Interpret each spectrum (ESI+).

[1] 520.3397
ABUNDANT [> 50 %]:
184.0733
LESS ABUNDANT [15–50 %]:
104.1075 [C5H14NO+]
LOW ABUNDANCE [≤ 15 %]:
124.9999 [C2H6O4P+]; 185.0760; 258.1093; 337.2726; 502.3256 [C26H49NO6P+ (loss of H2O)]; 520.3376 [C26H51NO7P+ (precursor)]
[M+H]+ of LPC 18:2, C26H50NO7P (rule-based lipid annotation). It comes off at 507 s.

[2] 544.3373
ABUNDANT [> 50 %]:
485.2630 [C23H43NaO7P+ (loss of C3H9N)]
LESS ABUNDANT [15–50 %]:
104.1077 [C5H14NO+]; 146.9816 [C2H5NaO4P+]; 184.0724; 339.2875; 486.2663; 544.3361
LOW ABUNDANCE [≤ 15 %]:
105.1087; 340.2919; 441.2326; 475.2112; 487.2664
Likely formula C26H52NO7P ([M+Na]+, ion C26H52NNaO7P+). Likely class: Glycerophospholipids. It comes off at 533 s.

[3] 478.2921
ABUNDANT [> 50 %]:
337.2733 [C21H37O3+]
LESS ABUNDANT [15–50 %]:
184.0717; 306.2799 [C20H36NO+]; 338.2768
LOW ABUNDANCE [≤ 15 %]:
95.0857 [C7H11+]; 104.1063 [C5H14NO+]; 109.1032; 121.1004 [C9H13+]; 125.0004 [C2H6O4P+]; 133.1017 [C10H13+]; 135.1176 [C10H15+]; 147.1145; 149.1302; 161.1289; 175.1431; 177.1619; 263.2364 [C18H31O+]; 307.2766
The ion is C23H45NO7P+. It comes off at 504 s.

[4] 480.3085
ABUNDANT [> 50 %]:
339.2885 [C21H39O3+]
LESS ABUNDANT [15–50 %]:
104.1068 [C5H14NO+]; 184.0730; 308.2939 [C20H38NO+]; 340.2924
LOW ABUNDANCE [≤ 15 %]:
98.9841; 109.1008; 124.9988 [C2H6O4P+]; 135.1170; 136.9305; 155.0102 [C3H8O5P+]; 247.2410; 265.2509; 266.2807; 284.2926; 309.2976; 341.2954; 475.2128
The ion is C23H47NO7P+. It comes off at 530 s.

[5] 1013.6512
ABUNDANT [> 50 %]:
518.3218
LESS ABUNDANT [15–50 %]:
104.1072 [C5H14NO+]; 459.2478; 519.3235; 1013.6497 [C48H100N2NaO14P2+ (precursor)]
LOW ABUNDANCE [≤ 15 %]:
105.1103; 184.0721; 460.2500; 496.3396; 510.3535; 515.3118; 520.3295; 1010.6469; 1011.1471
The ion is C48H100N2NaO14P2+. It comes off at 519 s.

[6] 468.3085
ABUNDANT [> 50 %]:
184.0732
LESS ABUNDANT [15–50 %]:
104.1077 [C5H14NO+]
LOW ABUNDANCE [≤ 15 %]:
124.9996 [C2H6O4P+]; 166.0630; 185.0756; 258.1093; 285.2414 [C17H33O3+]; 450.2969 [C22H45NO6P+ (loss of H2O)]; 468.3060 [C22H47NO7P+ (precursor)]
Lipid: LPC 14:0 (C22H46NO7P, [M+H]+). It comes off at 473 s.

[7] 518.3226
ABUNDANT [> 50 %]:
459.2485 [C21H41NaO7P+ (loss of C3H9N)]
LESS ABUNDANT [15–50 %]:
104.1075 [C5H14NO+]; 146.9819 [C2H5NaO4P+]; 313.2733 [C19H37O3+]; 460.2525
LOW ABUNDANCE [≤ 15 %]:
162.9461; 184.0732; 314.2772; 415.2212; 461.2533; 478.3278; 515.8151; 518.3211 [C24H50NNaO7P+ (precursor)]
Lipid LPC 16:0 (C24H50NO7P, [M+Na]+); chains and positions are not fixed. It comes off at 518 s.

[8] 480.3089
ABUNDANT [> 50 %]:
339.2889 [C21H39O3+]
LESS ABUNDANT [15–50 %]:
104.1062 [C5H14NO+]; 308.2942 [C20H38NO+]; 340.2914
LOW ABUNDANCE [≤ 15 %]:
98.9854 [H4O4P+]; 109.1020; 121.1005; 125.0011 [C2H6O4P+]; 135.1176; 155.0110 [C3H8O5P+]; 173.0215; 184.0730; 240.1023; 265.2529 [C18H33O+]; 266.2547; 309.2984; 341.2983; 475.2137
The ion is C23H47NO7P+. Likely class: Glycerophospholipids. It comes off at 531 s.

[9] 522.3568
ABUNDANT [> 50 %]:
184.0740
LESS ABUNDANT [15–50 %]:
104.1076 [C5H14NO+]; 522.3557 [C26H53NO7P+ (precursor)]
LOW ABUNDANCE [≤ 15 %]:
125.0000 [C2H6O4P+]; 185.0763; 258.1094; 339.2885; 504.3440
Lipid: LPC 18:1 (C26H52NO7P, [M+H]+). The chain is known only by its carbons and double bonds. It comes off at 534 s.

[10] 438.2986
ABUNDANT [> 50 %]:
266.2840 [C18H36N+]
LESS ABUNDANT [15–50 %]:
267.2865; 284.2943 [C18H38NO+]
LOW ABUNDANCE [≤ 15 %]:
155.0109 [C3H8O5P+]; 268.2903; 285.2965; 364.2608 [C18H39NO4P+ (loss of C3H6O2)]; 420.2855 [C21H43NO5P+ (loss of H2O)]; 438.2964 [C21H45NO6P+ (precursor)]
[M+H]+ of C21H44NO6P. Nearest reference: LPE O-16:1; the fit is partial. It comes off at 531 s.

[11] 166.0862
ABUNDANT [> 50 %]:
103.0545 [C8H7+ (loss of CH5NO2)]; 120.0808 [C8H10N+ phenylalanine immonium]
LOW ABUNDANCE [≤ 15 %]:
91.0541 [C7H7+ benzyl/tropylium]; 93.0710 [C7H9+ (loss of C2H3NO2)]; 102.0476; 104.0576; 107.0495 [C7H7O+ (loss of C2H5NO)]; 118.0646 [C8H8N+ (loss of CH4O2)]; 121.0837
[M+H]+ of Phenylalanine (C9H11NO2); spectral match. NC(Cc1ccccc1)C(=O)O. It comes off at 31 s.

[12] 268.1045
ABUNDANT [> 50 %]:
136.0620 [C5H6N5+]; 137.0449 [C5H5N4O+]
LESS ABUNDANT [15–50 %]:
138.0507
LOW ABUNDANCE [≤ 15 %]:
94.0446; 98.9751; 119.0339; 133.9441; 136.9318; 141.0000; 144.0694; 163.9744; 170.9109; 197.9938; 201.0082; 216.9255; 227.9758; 234.1411; 237.0290
Likely formula C10H13N5O4 ([M+H]+, ion C10H14N5O4+). Likely class: Purine nucleosides. It comes off at 46 s.

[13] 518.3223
ABUNDANT [> 50 %]:
459.2485 [C21H41NaO7P+ (loss of C3H9N)]
LESS ABUNDANT [15–50 %]:
104.1075 [C5H14NO+]; 146.9819 [C2H5NaO4P+]; 313.2737 [C19H37O3+]; 460.2518
LOW ABUNDANCE [≤ 15 %]:
105.1103; 162.9461; 184.0729; 314.2763; 415.2192; 461.2522; 478.3304; 486.2760; 515.8121; 518.3220 [C24H50NNaO7P+ (precursor)]
Lipid LPC 16:0 (C24H50NO7P, [M+Na]+); chains and positions are not fixed. It comes off at 520 s.

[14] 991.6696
ABUNDANT [> 50 %]:
496.3400
LESS ABUNDANT [15–50 %]:
184.0732; 497.3430
LOW ABUNDANCE [≤ 15 %]:
104.1072 [C5H14NO+]; 478.3293; 498.3461; 991.6702 [C48H101N2O14P2+ (precursor)]
The ion is C48H101N2O14P2+. It comes off at 520 s.

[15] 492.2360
ABUNDANT [> 50 %]:
148.0413 [C5H10NO2S+]; 216.0317 [C8H10NO4S+]; 260.1661
LESS ABUNDANT [15–50 %]:
105.0011 [C3H5O2S+]; 113.0049 [C5H5OS+]; 116.0156 [C4H6NOS+]; 130.0332 [C5H8NOS+]; 144.0120 [C5H6NO2S+]; 149.0445; 162.0182; 217.0387; 234.0430 [C8H12NO5S+]; 235.0485; 346.1711; 363.1933; 417.2034 [C19H33N2O6S+ (loss of C2H5NO2)]; 418.2088
LOW ABUNDANCE [≤ 15 %]:
129.0644 [C5H9N2O2+]
Likely formula C21H37N3O8S ([M+H]+, ion C21H38N3O8S+). It comes off at 365 s.
Chance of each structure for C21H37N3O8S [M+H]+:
- CCCCCCCCOC(=O)CCSCC(NC(=O)CCC(N)C(=O)O)C(=O)NCC(=O)O (in silico): 11%
- CCCCC(CC)COC(=O)CCSCC(NC(=O)CCC(N)C(=O)O)C(=O)NCC(=O)O (in silico): 6%
- not listed: 83%

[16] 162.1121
ABUNDANT [> 50 %]:
162.1118 [C7H16NO3+ (precursor)]
LESS ABUNDANT [15–50 %]:
102.0920 [C5H12NO+ (loss of C2H4O2)]; 103.0386 [C4H7O3+ (loss of C3H9N)]
LOW ABUNDANCE [≤ 15 %]:
57.9839; 88.1229; 129.0782; 160.1334
The ion is C7H16NO3+. It comes off at 16 s.

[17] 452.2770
ABUNDANT [> 50 %]:
311.2573 [C19H35O3+]
LESS ABUNDANT [15–50 %]:
104.1101; 184.0736; 280.2603; 312.2599
LOW ABUNDANCE [≤ 15 %]:
81.9592; 98.9804; 153.1253; 155.0096 [C3H8O5P+]; 163.1510; 166.0668 [C12H8N+]; 181.0245 [C5H10O5P+]; 229.0408; 237.2197 [C16H29O+]; 281.2689; 313.2641; 323.2298; 447.1849
The ion is C21H43NO7P+. Likely class: Glycerophospholipids. It comes off at 488 s.

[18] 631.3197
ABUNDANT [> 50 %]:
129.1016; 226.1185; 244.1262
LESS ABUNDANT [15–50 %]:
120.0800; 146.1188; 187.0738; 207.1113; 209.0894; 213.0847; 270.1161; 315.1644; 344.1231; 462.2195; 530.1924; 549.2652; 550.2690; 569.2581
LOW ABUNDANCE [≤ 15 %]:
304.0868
Unknown. It comes off at 282 s.

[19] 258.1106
ABUNDANT [> 50 %]:
104.1062 [C5H14NO+]; 125.0006 [C2H6O4P+]; 184.0733
LESS ABUNDANT [15–50 %]:
98.9845 [H4O4P+]; 166.0626 [C5H13NO3P+ (loss of C3H8O3)]
LOW ABUNDANCE [≤ 15 %]:
60.9753; 105.1113; 113.0325; 115.0495; 121.9930; 126.0027; 130.0507; 164.9820; 167.0624; 170.0241; 173.0896; 236.9519; 258.1099 [C8H21NO6P+ (precursor)]
The ion is C8H21NO6P+. It comes off at 19 s.

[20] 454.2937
ABUNDANT [> 50 %]:
313.2736 [C19H37O3+]
LESS ABUNDANT [15–50 %]:
282.2777 [C18H36NO+]; 314.2763
LOW ABUNDANCE [≤ 15 %]:
109.1009; 155.0111 [C3H8O5P+]; 198.0510; 239.2351; 283.2803; 315.2775; 393.2388
[M+H]+ of LPE 16:0, C21H44NO7P (rule-based lipid annotation). It comes off at 517 s.

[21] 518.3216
ABUNDANT [> 50 %]:
184.0735
LESS ABUNDANT [15–50 %]:
104.1074 [C5H14NO+]
LOW ABUNDANCE [≤ 15 %]:
124.9993; 146.9803; 166.0621; 313.2734 [C19H37O3+]; 339.2874; 459.2473 [C21H41NaO7P+ (loss of C3H9N)]; 460.2522; 475.2130; 504.3446; 518.3149
The ion is C24H50NNaO7P+. It comes off at 537 s.

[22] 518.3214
ABUNDANT [> 50 %]:
459.2479 [C21H41NaO7P+ (loss of C3H9N)]
LESS ABUNDANT [15–50 %]:
104.1072 [C5H14NO+]; 146.9812 [C2H5NaO4P+]; 184.0726; 313.2729 [C19H37O3+]; 460.2510; 518.3219 [C24H50NNaO7P+ (precursor)]
LOW ABUNDANCE [≤ 15 %]:
109.1005; 124.9990; 164.9905; 185.0769; 258.1112; 314.2751; 337.2694; 415.2184; 457.2319; 461.2527
The ion is C24H50NNaO7P+. Likely class: Glycerophospholipids. It comes off at 517 s.

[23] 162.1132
ABUNDANT [> 50 %]:
102.0914 [C5H12NO+ (loss of C2H4O2)]; 162.1124 [C7H16NO3+ (precursor)]
LESS ABUNDANT [15–50 %]:
103.0403 [C4H7O3+ (loss of C3H9N)]; 160.1305
LOW ABUNDANCE [≤ 15 %]:
58.9213; 66.9538; 101.0596 [C5H9O2+ (loss of C2H7NO)]; 103.0942; 104.0481; 115.0623; 116.1086 [C6H14NO+ (loss of CH2O2)]; 118.9653; 121.9600; 122.0655; 136.0349; 145.0322; 156.9743; 160.0866
The ion is C7H16NO3+. It comes off at 19 s.

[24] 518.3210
ABUNDANT [> 50 %]:
184.0735
LESS ABUNDANT [15–50 %]:
104.1076 [C5H14NO+]
LOW ABUNDANCE [≤ 15 %]:
124.9996; 146.9820; 258.1093; 313.2717; 339.2894; 457.2039; 459.2480 [C21H41NaO7P+ (loss of C3H9N)]; 460.2512; 475.2122; 504.3427
The ion is C24H50NNaO7P+. It comes off at 533 s.

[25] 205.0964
ABUNDANT [> 50 %]:
118.0654 [C8H8N+ (loss of C3H5NO2)]; 143.0717; 144.0799 [C10H10N+ (loss of CH3NO2)]; 146.0592 [C9H8NO+ (loss of C2H5NO)]
LESS ABUNDANT [15–50 %]:
115.0548 [C9H7+ (loss of C2H6N2O2)]; 130.0654 [C9H8N+ indolylmethyl (quinolinium)]; 132.0810 [C9H10N+ (loss of C2H3NO2)]; 142.0648 [C10H8N+ (loss of CH5NO2)]; 159.0890; 170.0602 [C11H8NO+ (loss of H2O + NH3)]; 188.0706 [C11H10NO2+ (loss of NH3)]
LOW ABUNDANCE [≤ 15 %]:
91.0536 [C7H7+]; 117.0596; 119.0691; 133.0833; 145.0853; 147.0646; 171.0602
Putatively Tryptophan (C11H12N2O2, [M+H]+): NC(Cc1c[nH]c2ccccc12)C(=O)O. It comes off at 58 s.

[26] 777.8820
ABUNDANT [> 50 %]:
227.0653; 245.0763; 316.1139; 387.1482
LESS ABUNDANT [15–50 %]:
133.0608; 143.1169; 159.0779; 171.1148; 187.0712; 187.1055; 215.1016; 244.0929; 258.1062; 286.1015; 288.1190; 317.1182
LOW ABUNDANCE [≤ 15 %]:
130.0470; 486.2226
Not annotated. It comes off at 229 s.

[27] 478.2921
ABUNDANT [> 50 %]:
184.0723
LESS ABUNDANT [15–50 %]:
104.1062 [C5H14NO+]; 124.9983; 337.2737 [C21H37O3+]; 338.2805 [C17H41NO3P+]
LOW ABUNDANCE [≤ 15 %]:
95.0839; 152.1467; 161.1378; 166.0628 [C5H13NO3P+]; 194.9726; 205.2079; 299.2521; 301.9031; 311.9092; 320.1989 [C15H31NO4P+]; 352.0249; 450.0443; 464.3063
The ion is C23H45NO7P+. It comes off at 500 s.

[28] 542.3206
ABUNDANT [> 50 %]:
483.2472 [C23H41NaO7P+ (loss of C3H9N)]
LESS ABUNDANT [15–50 %]:
104.1067 [C5H14NO+]; 146.9815 [C2H5NaO4P+]; 184.0725; 484.2505; 542.3199 [C26H50NNaO7P+ (precursor)]
LOW ABUNDANCE [≤ 15 %]:
176.9923; 185.0777; 319.1934; 337.2092; 337.2731; 359.2528; 439.2180 [C21H37NaO6P+]; 485.2532; 503.1782; 539.8462
Likely formula C26H50NO7P ([M+Na]+, ion C26H50NNaO7P+). Likely class: Glycerophospholipids. It comes off at 507 s.

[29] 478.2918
ABUNDANT [> 50 %]:
337.2719 [C21H37O3+]
LESS ABUNDANT [15–50 %]:
104.1065 [C5H14NO+]; 121.1018 [C9H13+]; 306.2781 [C20H36NO+]; 338.2744
LOW ABUNDANCE [≤ 15 %]:
98.9838 [H4O4P+]; 135.1190; 147.1157 [C11H15+]; 151.1442; 153.1244; 155.0107 [C3H8O5P+]; 184.0733; 216.0648; 240.1011; 263.2384 [C18H31O+]; 307.2808; 319.2581; 339.2883 [C21H39O3+]
The ion is C23H45NO7P+. It comes off at 505 s.

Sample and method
Species: Mus musculus
Mass spectrometer: maXis
Preparation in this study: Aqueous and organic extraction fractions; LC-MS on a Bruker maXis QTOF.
Study design: Control mouse dataset with aqueous (A) and organic (B) extraction fractions of numbered samples, plus chow, stool, control and QC samples. Runs are triplicate injections of each sample.
Extract: aqueous
Study: Mouse dataset
Tags: Mouse
Accession: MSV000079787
